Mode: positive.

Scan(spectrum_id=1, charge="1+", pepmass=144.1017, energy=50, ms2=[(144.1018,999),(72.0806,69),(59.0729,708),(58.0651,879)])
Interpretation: Ion formula C7H14NO2+; adduct and structure open. Eluted at 7.9 min.
Peaks: m/z 144.1018 C7H14NO2+ precursor; m/z 72.0806 C4H10N+ (C3H4O2 lost); m/z 58.0651 C3H8N+ (C4H6O2 lost)

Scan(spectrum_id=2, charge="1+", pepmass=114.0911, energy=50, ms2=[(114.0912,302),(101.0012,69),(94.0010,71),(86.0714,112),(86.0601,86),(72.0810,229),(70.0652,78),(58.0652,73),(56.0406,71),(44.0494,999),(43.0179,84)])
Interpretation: Ion formula C6H12NO+; adduct and structure open. Eluted at 8.1 min.
Peaks: m/z 114.0912 C6H12NO+ precursor; m/z 86.0601 C4H8NO+ (C2H4 lost); m/z 72.0810 C4H10N+ (C2H2O lost); m/z 70.0652 C4H8N+ (C2H4O lost); m/z 58.0652 C3H8N+ (C3H4O lost); m/z 44.0494 C2H6N+ (C4H6O lost); m/z 43.0179 C2H3O+ (C4H9N lost)

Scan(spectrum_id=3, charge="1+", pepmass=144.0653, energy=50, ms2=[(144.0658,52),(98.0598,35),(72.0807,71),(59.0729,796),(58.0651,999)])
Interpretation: Ion formula C6H10NO3+; adduct and structure open. Eluted at 7.9 min.
Peaks: m/z 144.0658 C6H10NO3+ precursor; m/z 72.0807 C4H10N+ (C2O3 lost); m/z 58.0651 C3H8N+ (C3H2O3 lost)

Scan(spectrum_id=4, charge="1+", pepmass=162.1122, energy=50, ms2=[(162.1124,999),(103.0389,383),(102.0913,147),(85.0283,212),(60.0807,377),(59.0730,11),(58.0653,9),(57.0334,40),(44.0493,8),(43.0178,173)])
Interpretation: Ion formula C7H16NO3+; adduct and structure open. Eluted at 7.9 min.
Peaks: m/z 162.1124 C7H16NO3+ precursor; m/z 103.0389 C4H7O3+ (C3H9N lost); m/z 102.0913 C5H12NO+ (C2H4O2 lost); m/z 85.0283 C4H5O2+ (C3H11NO lost); m/z 60.0807 C3H10N+ (C4H6O3 lost); m/z 57.0334 C3H5O+ (C4H11NO2 lost); m/z 43.0178 C2H3O+ (C5H13NO2 lost)

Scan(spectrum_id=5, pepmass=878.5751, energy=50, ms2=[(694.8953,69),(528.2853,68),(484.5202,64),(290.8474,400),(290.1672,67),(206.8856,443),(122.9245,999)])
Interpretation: Unassigned. Eluted at 7.8 min.

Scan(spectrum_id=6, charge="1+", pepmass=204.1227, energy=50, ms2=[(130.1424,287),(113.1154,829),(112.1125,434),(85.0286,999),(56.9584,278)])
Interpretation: Ion formula C9H18NO4+; adduct and structure open. Eluted at 8.1 min.
Peaks: m/z 112.1125 C7H14N+ (C2H4O4 lost); m/z 85.0286 C4H5O2+ (C5H13NO2 lost)

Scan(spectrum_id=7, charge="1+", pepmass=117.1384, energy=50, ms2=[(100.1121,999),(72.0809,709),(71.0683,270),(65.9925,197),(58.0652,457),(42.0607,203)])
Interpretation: Likely formula C6H16N2 ([M+H]+, ion C6H17N2+). Likely class: Organonitrogen compounds. Eluted at 8.0 min.
Peaks: m/z 100.1121 C6H14N+ (NH3 lost); m/z 72.0809 C4H10N+ (C2H7N lost); m/z 58.0652 C3H8N+ (C3H9N lost)

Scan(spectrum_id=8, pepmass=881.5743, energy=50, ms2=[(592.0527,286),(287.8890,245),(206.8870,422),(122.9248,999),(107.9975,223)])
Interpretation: Unknown. Eluted at 7.8 min.

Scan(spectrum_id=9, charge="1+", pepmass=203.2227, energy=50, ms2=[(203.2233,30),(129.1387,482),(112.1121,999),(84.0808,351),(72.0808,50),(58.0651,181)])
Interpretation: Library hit: Spermine; C10H26N4; [M+H]+; NCCCNCCCCNCCCN. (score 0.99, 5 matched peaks). Eluted at 8.0 min.
Peaks: m/z 203.2233 C10H27N4+ precursor; m/z 129.1387 C7H17N2+ from *CCCCNCCCN; m/z 84.0808 C5H10N+ (C5H17N3 lost); m/z 72.0808 C4H10N+ (C6H17N3 lost); m/z 58.0651 C3H8N+ (C7H19N3 lost)

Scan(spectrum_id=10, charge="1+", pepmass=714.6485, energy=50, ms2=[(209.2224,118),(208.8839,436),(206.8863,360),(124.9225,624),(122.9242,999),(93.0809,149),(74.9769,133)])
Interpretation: Unassigned. Eluted at 7.8 min.

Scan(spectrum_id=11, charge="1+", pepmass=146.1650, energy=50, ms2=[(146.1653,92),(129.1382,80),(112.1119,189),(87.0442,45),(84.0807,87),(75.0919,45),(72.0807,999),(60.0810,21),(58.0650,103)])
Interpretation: Neutral formula C7H19N3 ([M+H]+); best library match spermidine, SMILES NCCCCNCCCN. Class: Organic nitrogen compounds / Organonitrogen compounds. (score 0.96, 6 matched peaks). Eluted at 8.0 min.
Peaks: m/z 146.1653 C7H20N3+ precursor; m/z 129.1382 C7H17N2+ (NH3 lost); m/z 75.0919 C3H11N2+ (C4H9N lost); m/z 72.0807 C4H10N+ from *CCCCN; m/z 58.0650 C3H8N+ (C4H12N2 lost)

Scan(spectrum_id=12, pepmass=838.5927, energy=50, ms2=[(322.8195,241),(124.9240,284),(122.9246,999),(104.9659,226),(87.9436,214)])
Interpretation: Unassigned. Eluted at 7.8 min.

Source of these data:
Organism or sample type: Homo sapiens (uninfected)
Acquired on: Thermo Orbitrap Exploris 240
Material: red blood cells
Treatment: vehicle (DMSO)
Health: uninfected
Time: 12 h
Sample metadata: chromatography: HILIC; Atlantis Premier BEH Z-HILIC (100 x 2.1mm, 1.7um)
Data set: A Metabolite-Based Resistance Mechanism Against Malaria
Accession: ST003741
